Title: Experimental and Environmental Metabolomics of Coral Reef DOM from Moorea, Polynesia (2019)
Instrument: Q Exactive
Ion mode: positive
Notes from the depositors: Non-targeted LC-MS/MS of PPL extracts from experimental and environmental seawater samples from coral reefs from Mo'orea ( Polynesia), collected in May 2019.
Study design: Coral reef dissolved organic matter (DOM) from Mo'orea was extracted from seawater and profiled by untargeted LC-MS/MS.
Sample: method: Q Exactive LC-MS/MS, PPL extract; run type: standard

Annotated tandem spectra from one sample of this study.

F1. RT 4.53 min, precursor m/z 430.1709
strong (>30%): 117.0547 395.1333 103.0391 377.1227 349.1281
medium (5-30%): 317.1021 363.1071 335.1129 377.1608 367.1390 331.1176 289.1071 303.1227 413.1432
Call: Ion C19H28NO10+, likely [M+NH4]+ of C19H24O10; structure open. Confidence 0.95.
Peak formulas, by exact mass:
395.1333: C19H23O9+ (loss of H2O + NH3)
377.1227: C19H21O8+ (loss of 2 H2O + NH3)
367.1390: C18H23O8+ (loss of CH5NO2)
363.1071: C18H19O8+ (loss of CH9NO2)
349.1281: C18H21O7+ (loss of CH7NO3)
335.1129: C17H19O7+ (loss of C2H9NO3)
331.1176: C18H19O6+ (loss of CH9NO4)
317.1021: C17H17O6+
303.1227: C17H19O5+
289.1071: C16H17O5+
117.0547: C5H9O3+
103.0391: C4H7O3+

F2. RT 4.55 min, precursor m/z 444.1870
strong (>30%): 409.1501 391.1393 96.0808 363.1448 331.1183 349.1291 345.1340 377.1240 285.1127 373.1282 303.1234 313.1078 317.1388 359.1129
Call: Composition C20H30NO10+; not identified further. Confidence 1.00.
Peak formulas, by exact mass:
409.1501: C20H25O9+ (loss of H2O + NH3)
391.1393: C20H23O8+ (loss of 2 H2O + NH3)
377.1240: C19H21O8+ (loss of CH9NO2)
373.1282: C20H21O7+ (loss of H9NO3)
363.1448: C19H23O7+ (loss of CH7NO3)
359.1129: C19H19O7+ (loss of CH11NO3)
349.1291: C18H21O7+ (loss of C2H9NO3)
345.1340: C19H21O6+ (loss of CH9NO4)
331.1183: C18H19O6+
317.1388: C18H21O5+
313.1078: C18H17O5+
303.1234: C17H19O5+
285.1127: C17H17O4+

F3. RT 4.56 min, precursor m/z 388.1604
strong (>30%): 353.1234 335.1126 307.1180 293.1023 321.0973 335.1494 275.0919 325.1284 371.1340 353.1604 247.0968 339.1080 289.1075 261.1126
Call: Composition C17H26NO9+; not identified further. Likely class: Prenol lipids. Confidence 1.00.
Peak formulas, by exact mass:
371.1340: C17H23O9+ (loss of NH3)
353.1234: C17H21O8+ (loss of H2O + NH3)
339.1080: C16H19O8+ (loss of CH7NO)
335.1126: C17H19O7+ (loss of 2 H2O + NH3)
325.1284: C16H21O7+ (loss of CH5NO2)
321.0973: C16H17O7+ (loss of CH9NO2)
307.1180: C16H19O6+ (loss of CH7NO3)
293.1023: C15H17O6+ (loss of C2H9NO3)
289.1075: C16H17O5+ (loss of CH9NO4)
275.0919: C15H15O5+
261.1126: C15H17O4+
247.0968: C14H15O4+

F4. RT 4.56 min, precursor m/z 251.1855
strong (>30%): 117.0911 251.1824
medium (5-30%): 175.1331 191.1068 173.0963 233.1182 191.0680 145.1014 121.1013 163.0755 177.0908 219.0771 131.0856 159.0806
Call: Ion C12H27O5+, likely [M+H]+ of C12H26O5; structure open. Likely class: Organooxygen compounds. Confidence 0.97.
Peak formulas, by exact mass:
175.1331: C9H19O3+ (loss of C3H8O2)
131.0856: C10H11+
121.1013: C9H13+
117.0911: C6H13O2+

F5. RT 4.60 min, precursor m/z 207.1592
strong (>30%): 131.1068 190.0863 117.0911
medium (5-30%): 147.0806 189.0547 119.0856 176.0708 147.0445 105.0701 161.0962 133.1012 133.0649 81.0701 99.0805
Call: Ion C10H23O4+, likely [M+H]+ of C10H22O4; structure open. Likely class: Organooxygen compounds. Confidence 0.97.
Peak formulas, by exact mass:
131.1068: C7H15O2+ (loss of C3H8O2)
119.0856: C9H11+ (loss of CH12O4)
117.0911: C6H13O2+ (loss of C4H10O2)
105.0701: C8H9+
99.0805: C6H11O+
81.0701: C6H9+
